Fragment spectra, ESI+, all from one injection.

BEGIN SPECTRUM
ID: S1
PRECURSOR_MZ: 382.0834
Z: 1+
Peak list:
86.096[0.8] 207.105[0.9] 233.108[1.3] 263.096[0.8] 267.074[1.6](C13H10F3N2O+) 281.089[2.7] 282.098[4.9](C14H13F3N2O+•) 283.102[2.2] 287.077[2.0](C16H14FNOS+•) 300.088[2.6](C17H11F3N2+•)
301.095[3.8](C17H12F3N2+ from *c1ccc(-n2nc(C(F)(F)F)cc2-c2ccc(C)cc2)cc1) 302.102[4.9](C17H13F3N2+•) 303.109[4.8] 332.079[0.9] 362.078[15.4](C17H14F2N3O2S+ loss of HF) 363.078[2.9] 364.077[0.8] 382.083[100.0](precursor)
END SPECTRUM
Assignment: Neutral formula C17H14F3N3O2S ([M+H]+); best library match celecoxib, SMILES Cc1ccc(-c2cc(C(F)(F)F)nn2-c2ccc(S(N)(=O)=O)cc2)cc1. RT 334 s.

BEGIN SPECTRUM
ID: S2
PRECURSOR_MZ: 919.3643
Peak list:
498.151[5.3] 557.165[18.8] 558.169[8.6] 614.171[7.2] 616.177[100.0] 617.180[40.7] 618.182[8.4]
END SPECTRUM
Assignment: No confident match or formula. RT 327 s.

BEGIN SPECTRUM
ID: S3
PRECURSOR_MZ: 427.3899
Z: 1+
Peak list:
86.096[8.6](C5H12N+) 128.107[8.1](C7H14NO+) 145.134[39.0](C7H17N2O+) 409.379[100.0](C25H49N2O2+ loss of H2O) 410.383[23.3] 427.390[23.8](precursor)
END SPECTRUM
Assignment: Ion C25H51N2O3+, likely [M+H]+ of C25H50N2O3; structure open. (p = 0.97). RT 361 s.
Chance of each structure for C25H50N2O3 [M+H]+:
0.13 CCCCCCC(O)CCCCCCCCCCC(=O)NCCCCCNC(C)=O (in silico)
0.87 something else

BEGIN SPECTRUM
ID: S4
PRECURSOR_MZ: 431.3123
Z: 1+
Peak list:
106.050[34.8](C3H8NO3+) 145.061[24.7](C5H9N2O3+) 163.072[15.5](C5H11N2O4+) 177.164[4.4](C13H21+) 233.227[5.7] 251.243[5.8] 280.264[9.1](C18H34NO+) 298.272[15.5] 326.269[100.0](C19H36NO3+) 327.275[21.8]
413.302[52.5](C22H41N2O5+ loss of H2O) 414.303[11.9] 431.314[10.0](precursor)
END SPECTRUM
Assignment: Ion C22H43N2O6+, likely [M+H]+ of C22H42N2O6; structure open. (p = 0.99). RT 359 s.
Chance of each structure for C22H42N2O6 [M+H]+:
0.46 N-3-hydroxy-13-methyl-hexadecanoyl glycyl-serine, CC(C)CCCCCCCCCCCC(O)CC(=O)NCC(=O)NC(CO)C(=O)O
0.04 CCCCCCCCCCCCCCC(O)CC(=O)NCC(=O)NC(CO)C(=O)O (in silico)
0.50 something else

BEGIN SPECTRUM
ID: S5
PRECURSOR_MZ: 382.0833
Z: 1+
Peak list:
207.106[1.3] 233.106[1.1] 261.083[1.1](C14H11F2N2O+) 262.091[0.8] 267.071[1.6] 281.090[2.9](C14H12F3N2O+) 282.095[4.1](C17H12F2N2+•) 283.101[2.0] 287.081[1.8] 300.088[3.7](C17H11F3N2+•)
301.094[3.4](C17H12F3N2+ from *c1ccc(-n2nc(C(F)(F)F)cc2-c2ccc(C)cc2)cc1) 302.102[4.3](C17H13F3N2+•) 303.109[3.7] 342.074[0.8] 362.077[14.3](C17H14F2N3O2S+ loss of HF) 363.078[1.9] 364.078[0.8] 382.083[100.0](precursor)
END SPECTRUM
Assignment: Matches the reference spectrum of celecoxib. Formula C17H14F3N3O2S, ion [M+H]+, structure Cc1ccc(-c2cc(C(F)(F)F)nn2-c2ccc(S(N)(=O)=O)cc2)cc1. RT 333 s.

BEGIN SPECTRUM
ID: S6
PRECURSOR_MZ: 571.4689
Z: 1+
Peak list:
86.096[13.1](C5H12N+) 132.102[52.7](C6H14NO2+) 133.105[4.2] 240.232[4.9](C15H30NO+) 286.238[100.0](C16H32NO3+) 287.242[16.1]
END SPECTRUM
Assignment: Composition C32H63N2O6+; not identified further. (p = 1.00). RT 345 s.

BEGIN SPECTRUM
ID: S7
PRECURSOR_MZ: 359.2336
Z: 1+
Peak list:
130.066[11.3](C9H8N+ indolylmethyl (quinolinium)) 132.080[4.8] 144.080[7.6] 146.061[20.7](C9H8NO+) 159.092[40.3](C10H11N2+ tryptophan immonium) 187.084[4.6] 188.071[90.3](C11H10NO2+ from *C(Cc1c[nH]c2ccccc12)C(=O)O) 189.073[10.3] 205.097[100.0](C11H13N2O2+ from *NC(Cc1c[nH]c2ccccc12)C(=O)O) 206.100[10.6]
313.226[13.8] 341.223[6.9](C21H29N2O2+ loss of H2O) 359.235[23.7](precursor)
END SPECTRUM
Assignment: Neutral formula C21H30N2O3 ([M+H]+); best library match C10:0 N-Acyl Tryptophan, SMILES O=C(CCCCCCCCC)NC(Cc1c[nH]c2ccccc12)C(=O)O. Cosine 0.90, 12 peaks. RT 339 s.

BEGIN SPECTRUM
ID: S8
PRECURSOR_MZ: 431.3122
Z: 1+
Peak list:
106.050[41.9](C3H8NO3+) 111.117[4.4](C8H15+) 116.034[5.4](C4H6NO3+) 144.046[6.6] 145.060[21.5](C5H9N2O3+) 146.065[5.6] 163.071[23.4](C5H11N2O4+) 251.238[14.9](C17H31O+) 280.261[15.3] 298.274[11.9](C18H36NO2+)
326.270[100.0](C19H36NO3+) 327.272[15.8] 395.292[9.6](C22H39N2O4+ loss of 2 H2O) 397.309[5.4] 413.301[50.0](C22H41N2O5+ loss of H2O) 414.308[6.4] 415.307[5.3] 431.313[9.7](precursor)
END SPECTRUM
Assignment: Ion C22H43N2O6+, likely [M+H]+ of C22H42N2O6; structure open. Likely class: Carboxylic acids and derivatives. (p = 0.98). RT 358 s.
Chance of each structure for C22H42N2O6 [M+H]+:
0.46 N-3-hydroxy-13-methyl-hexadecanoyl glycyl-serine, CC(C)CCCCCCCCCCCC(O)CC(=O)NCC(=O)NC(CO)C(=O)O
0.04 CCCCCCCCCCCCCCC(O)CC(=O)NCC(=O)NC(CO)C(=O)O (in silico)
0.50 something else

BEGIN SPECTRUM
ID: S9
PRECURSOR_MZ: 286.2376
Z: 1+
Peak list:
86.096[46.0](C5H12N+) 132.102[100.0](C6H14NO2+) 133.106[5.2] 155.144[9.3](C10H19O+) 240.233[7.1](C15H30NO+ loss of CH2O2) 286.238[13.1](precursor)
END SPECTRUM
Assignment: Composition C16H32NO3+; not identified further. (p = 1.00). RT 347 s.

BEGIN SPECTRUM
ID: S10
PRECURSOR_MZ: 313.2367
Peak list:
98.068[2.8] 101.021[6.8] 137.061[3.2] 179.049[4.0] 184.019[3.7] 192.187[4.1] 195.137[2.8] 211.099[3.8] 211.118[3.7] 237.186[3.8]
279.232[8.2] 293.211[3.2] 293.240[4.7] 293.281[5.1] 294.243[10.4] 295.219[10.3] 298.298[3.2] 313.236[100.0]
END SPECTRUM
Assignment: Unknown. RT 356 s.

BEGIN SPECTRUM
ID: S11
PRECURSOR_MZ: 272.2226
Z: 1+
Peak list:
118.086[100.0](C5H12NO2+) 155.143[9.2](C10H19O+) 226.217[11.1](C14H28NO+ loss of CH2O2) 254.211[4.1](C15H28NO2+ loss of H2O) 272.222[15.0](precursor)
END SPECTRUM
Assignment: Composition C15H30NO3+; not identified further. (p = 1.00). RT 331 s.

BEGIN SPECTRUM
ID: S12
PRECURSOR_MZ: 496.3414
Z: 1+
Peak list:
86.093[5.6] 104.070[6.2](C4H10NO2+) 104.107[31.2](C5H14NO+) 124.999[4.8] 165.092[14.0] 166.095[6.3] 177.089[7.0] 184.074[61.9](C5H15NO4P+) 205.123[5.7](C13H17O2+) 258.104[6.4]
313.272[7.0] 439.325[11.5] 440.325[11.4] 457.333[17.7] 458.333[21.9] 478.328[5.9](C24H49NO6P+ loss of H2O) 478.360[4.9] 496.342[100.0](precursor)
END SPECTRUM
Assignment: Level 3: LPC 16:0 | C24H50NO7P | [M+H]+. RT 358 s.

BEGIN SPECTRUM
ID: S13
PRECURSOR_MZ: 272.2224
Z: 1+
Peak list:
118.086[100.0](C5H12NO2+) 119.089[6.3] 155.143[11.0](C10H19O+) 226.216[13.7](C14H28NO+ loss of CH2O2) 254.211[4.0](C15H28NO2+ loss of H2O) 272.221[14.8](precursor)
END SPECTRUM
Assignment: Composition C15H30NO3+; not identified further. Likely class: Carboxylic acids and derivatives. (p = 1.00). RT 330 s.

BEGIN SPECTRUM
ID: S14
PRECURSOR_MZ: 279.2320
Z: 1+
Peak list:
81.070[37.1](C6H9+) 82.073[5.3] 95.086[41.8](C7H11+) 96.090[3.9] 109.101[15.6](C8H13+) 121.100[3.8] 123.116[15.6](C9H15+) 131.085[4.9](C10H11+) 137.133[15.2](C10H17+) 151.149[7.3](C11H19+)
173.132[4.5] 177.129[6.2] 181.122[4.4](C11H17O2+ loss of C7H14) 195.137[5.7](C12H19O2+ loss of C6H12) 209.153[9.5](C13H21O2+ loss of C5H10) 223.169[6.7](C14H23O2+ loss of C4H8) 261.223[7.7] 279.232[100.0](precursor)
END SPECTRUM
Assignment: Composition C18H31O2+; not identified further. (p = 1.00). RT 360 s.

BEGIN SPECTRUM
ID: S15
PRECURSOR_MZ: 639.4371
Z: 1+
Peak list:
120.081[50.3](C8H10N+) 121.084[4.7] 166.086[94.7](C9H12NO2+) 167.090[10.5] 320.222[100.0](C19H30NO3+) 321.225[18.7]
END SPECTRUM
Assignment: Composition C38H59N2O6+; not identified further. (p = 0.97). RT 348 s.

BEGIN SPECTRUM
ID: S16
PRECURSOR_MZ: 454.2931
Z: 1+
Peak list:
120.082[5.0] 125.089[4.9] 132.096[4.5] 157.105[4.1] 173.022[5.3] 263.243[4.1] 282.281[8.4] 313.275[100.0] 314.278[24.0] 386.266[4.7](C17H41NO6P+ loss of C4H4O)
393.238[13.7] 399.306[4.0] 436.289[14.4] 440.239[4.3] 452.213[6.5] 452.277[11.2] 454.296[52.9](precursor)
END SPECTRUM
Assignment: lysophosphatidylethanolamine; LPE 16:0; C21H44NO7P; [M+H]+. Branching and the place of the chain on the backbone are not determined. RT 354 s.

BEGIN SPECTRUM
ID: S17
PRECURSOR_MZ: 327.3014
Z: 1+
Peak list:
86.096[13.5](C5H12N+) 128.107[18.9](C7H14NO+) 145.134[59.2](C7H17N2O+) 146.139[4.8] 268.266[3.3] 285.288[3.8] 327.301[100.0](precursor)
END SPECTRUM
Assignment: Ion C19H39N2O2+, likely [M+H]+ of C19H38N2O2; structure open. (p = 0.98). RT 341 s.
Chance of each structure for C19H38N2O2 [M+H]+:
0.21 CCCCCCCCCCCC(=O)NCCCCCNC(C)=O (in silico)
0.79 something else

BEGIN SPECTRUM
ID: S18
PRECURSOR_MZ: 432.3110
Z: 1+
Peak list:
76.039[19.5](C2H6NO2+) 85.065[3.0](C5H9O+) 135.116[3.9] 147.116[4.2] 161.131[3.8] 201.165[4.0] 203.144[3.3](C14H19O+) 229.159[5.3](C16H21O+) 239.181[3.7] 243.178[2.9]
321.260[4.4] 322.264[3.0] 339.268[18.0](C24H35O+ loss of C2H7NO3) 340.269[3.4] 357.276[4.9] 414.300[13.6](C26H40NO3+ loss of H2O) 415.304[3.8] 432.311[100.0](precursor)
END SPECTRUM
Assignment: Composition C26H42NO4+; not identified further. (p = 1.00). RT 341 s.

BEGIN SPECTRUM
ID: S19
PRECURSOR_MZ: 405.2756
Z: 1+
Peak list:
86.097[65.6](C5H12N+) 87.100[4.5] 120.081[81.2](C8H10N+) 121.086[9.1] 132.100[5.2] 166.087[42.5](C9H12NO2+) 212.202[63.0] 213.203[9.4] 240.196[100.0](C14H26NO2+) 241.201[14.4]
246.185[22.9](C16H24NO+) 274.180[40.9](C17H24NO2+) 279.174[4.3](C20H23O+)
END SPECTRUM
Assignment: Ion C23H37N2O4+, likely [M+H]+ of C23H36N2O4; structure open. (p = 0.98). RT 335 s.
Chance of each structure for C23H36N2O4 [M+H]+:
0.13 CCCCCCCC(=O)NC(C(=O)NC(Cc1ccccc1)C(=O)O)C(C)CC (in silico)
0.07 CCCCCCCC(=O)NC(CC(C)C)C(=O)NC(Cc1ccccc1)C(=O)O (in silico)
0.80 something else

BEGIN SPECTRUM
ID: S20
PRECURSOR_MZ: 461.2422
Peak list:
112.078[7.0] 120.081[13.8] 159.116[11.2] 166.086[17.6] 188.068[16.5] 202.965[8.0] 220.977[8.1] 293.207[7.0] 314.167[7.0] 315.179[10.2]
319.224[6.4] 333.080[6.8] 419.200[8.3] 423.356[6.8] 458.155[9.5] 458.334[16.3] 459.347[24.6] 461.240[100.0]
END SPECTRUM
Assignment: Unassigned. RT 339 s.

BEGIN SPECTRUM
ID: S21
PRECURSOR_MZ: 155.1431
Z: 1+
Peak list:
81.070[44.4](C6H9+ loss of C4H10O) 85.101[100.0](C6H13+ loss of C4H6O) 86.103[11.0] 95.084[28.6] 96.088[6.3] 137.137[7.6] 155.143[45.4](precursor)
END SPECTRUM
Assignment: Composition C10H19O+; not identified further. May be an in-source fragment. (p = 0.92). RT 336 s.

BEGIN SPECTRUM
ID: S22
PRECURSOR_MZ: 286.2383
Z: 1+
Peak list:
86.096[58.2](C5H12N+) 132.102[100.0](C6H14NO2+) 133.105[6.6] 155.143[11.3](C10H19O+) 240.233[7.8](C15H30NO+ loss of CH2O2) 286.239[13.0](precursor)
END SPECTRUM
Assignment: Composition C16H32NO3+; not identified further. Likely class: Carboxylic acids and derivatives. (p = 1.00). RT 344 s.

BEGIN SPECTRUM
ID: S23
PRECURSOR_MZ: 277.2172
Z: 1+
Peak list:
79.056[13.8] 81.072[5.3] 91.053[5.5](C7H7+) 93.070[27.6](C7H9+) 95.085[7.4](C7H11+) 97.101[7.8](C7H13+) 105.071[9.6](C8H9+) 107.086[13.6](C8H11+) 109.100[6.9] 121.101[30.5](C9H13+)
123.117[5.9](C9H15+) 135.118[11.8] 145.103[6.9] 149.133[5.8](C11H17+) 159.116[5.0](C12H15+) 185.129[5.1] 259.205[9.9](C18H27O+ loss of H2O) 277.216[100.0](precursor)
END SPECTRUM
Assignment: Composition C18H29O2+; not identified further. (p = 1.00). RT 340 s.

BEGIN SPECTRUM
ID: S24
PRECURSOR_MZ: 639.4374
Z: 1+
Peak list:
120.081[49.0](C8H10N+) 121.084[4.2] 166.086[86.5](C9H12NO2+) 167.090[9.4] 320.222[100.0](C19H30NO3+) 321.226[19.3]
END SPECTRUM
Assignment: Composition C38H59N2O6+; not identified further. (p = 0.97). RT 347 s.

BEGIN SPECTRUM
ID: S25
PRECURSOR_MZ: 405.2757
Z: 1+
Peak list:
86.096[32.5](C5H12N+) 120.081[100.0](C8H10N+) 121.085[7.1] 132.099[4.9] 166.055[4.4] 166.086[8.4](C9H12NO2+) 212.201[21.7](C13H26NO+) 240.196[32.0](C14H26NO2+) 241.199[6.2] 246.184[18.8](C16H24NO+)
274.179[30.4](C17H24NO2+) 275.182[5.9]
END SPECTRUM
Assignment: Ion C23H37N2O4+, likely [M+H]+ of C23H36N2O4; structure open. (p = 0.96). RT 336 s.
Chance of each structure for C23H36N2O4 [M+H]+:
0.13 CCCCCCCC(=O)NC(C(=O)NC(Cc1ccccc1)C(=O)O)C(C)CC (in silico)
0.07 CCCCCCCC(=O)NC(CC(C)C)C(=O)NC(Cc1ccccc1)C(=O)O (in silico)
0.80 something else

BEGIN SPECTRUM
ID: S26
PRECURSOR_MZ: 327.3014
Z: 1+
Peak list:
81.070[2.5](C6H9+) 86.096[25.4](C5H12N+) 109.101[2.9](C8H13+) 156.137[17.5] 173.165[61.4](C9H21N2O+) 174.168[11.2] 195.138[3.1] 240.233[13.5](C15H30NO+ loss of C4H9NO) 241.243[3.6] 257.259[27.9](C15H33N2O+ loss of C4H6O)
258.265[2.8] 277.215[3.3] 309.288[2.7] 327.302[100.0](precursor)
END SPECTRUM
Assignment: Ion C19H39N2O2+, likely [M+H]+ of C19H38N2O2; structure open. (p = 0.96). RT 328 s.
Chance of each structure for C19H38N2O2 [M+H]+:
0.19 CCCCCCCCCC(=O)NCCCCCNC(=O)CCC (in silico)
0.81 something else

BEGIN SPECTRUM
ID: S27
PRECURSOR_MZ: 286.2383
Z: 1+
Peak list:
86.096[47.8](C5H12N+) 132.102[100.0](C6H14NO2+) 133.105[7.3] 155.143[9.9](C10H19O+) 240.232[7.0](C15H30NO+ loss of CH2O2) 286.238[12.7](precursor)
END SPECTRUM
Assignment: Composition C16H32NO3+; not identified further. Likely class: Carboxylic acids and derivatives. (p = 1.00). RT 346 s.

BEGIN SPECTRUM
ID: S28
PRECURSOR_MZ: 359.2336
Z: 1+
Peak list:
118.064[7.1](C8H8N+) 130.054[7.1] 130.065[6.9](C9H8N+) 132.081[6.4](C9H10N+) 142.065[5.9] 144.080[8.6] 146.060[35.4](C9H8NO+) 147.062[5.5] 156.154[5.1] 159.092[60.1](C10H11N2+)
170.063[5.6] 188.070[100.0](C11H10NO2+) 189.072[13.8] 205.097[77.3](C11H13N2O2+) 206.104[8.2] 313.228[13.0](C20H29N2O+ loss of CH2O2) 340.285[7.3] 359.229[8.3](precursor)
END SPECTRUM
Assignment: [M+H]+ of C21H30N2O3. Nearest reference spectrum C10:0 N-Acyl Tryptophan, CCCCCCCCCC(=O)NC(Cc1c[nH]c2ccccc12)C(=O)O; the fit is partial, so an isomer is as likely. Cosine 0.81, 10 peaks. RT 341 s.

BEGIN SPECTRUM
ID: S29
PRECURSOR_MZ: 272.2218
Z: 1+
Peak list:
85.101[14.3](C6H13+) 90.055[100.0](C3H8NO2+) 95.085[10.9](C7H11+) 118.089[8.1] 123.114[6.0] 149.134[6.2] 165.002[5.2] 179.052[5.2] 183.176[32.4] 199.877[6.0]
208.137[6.9] 220.868[5.7] 226.255[11.4] 238.245[5.2] 254.212[12.6](C15H28NO2+ loss of H2O) 254.263[10.7] 256.251[6.0] 257.928[7.9]
END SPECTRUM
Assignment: Ion C15H30NO3+, likely [M+H]+ of C15H29NO3; structure open. Likely class: Carboxylic acids and derivatives. (p = 0.97). RT 344 s.

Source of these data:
Sample origin: Homo sapiens
Mass spectrometer: maXis impact HD
Method: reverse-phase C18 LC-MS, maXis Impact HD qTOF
Material: stool (fecal swab)
Extract: 90% ethanol-water
Data set: American Gut Phase 1 - Metabolomics
Keywords: human, stool, fecal, metabolome
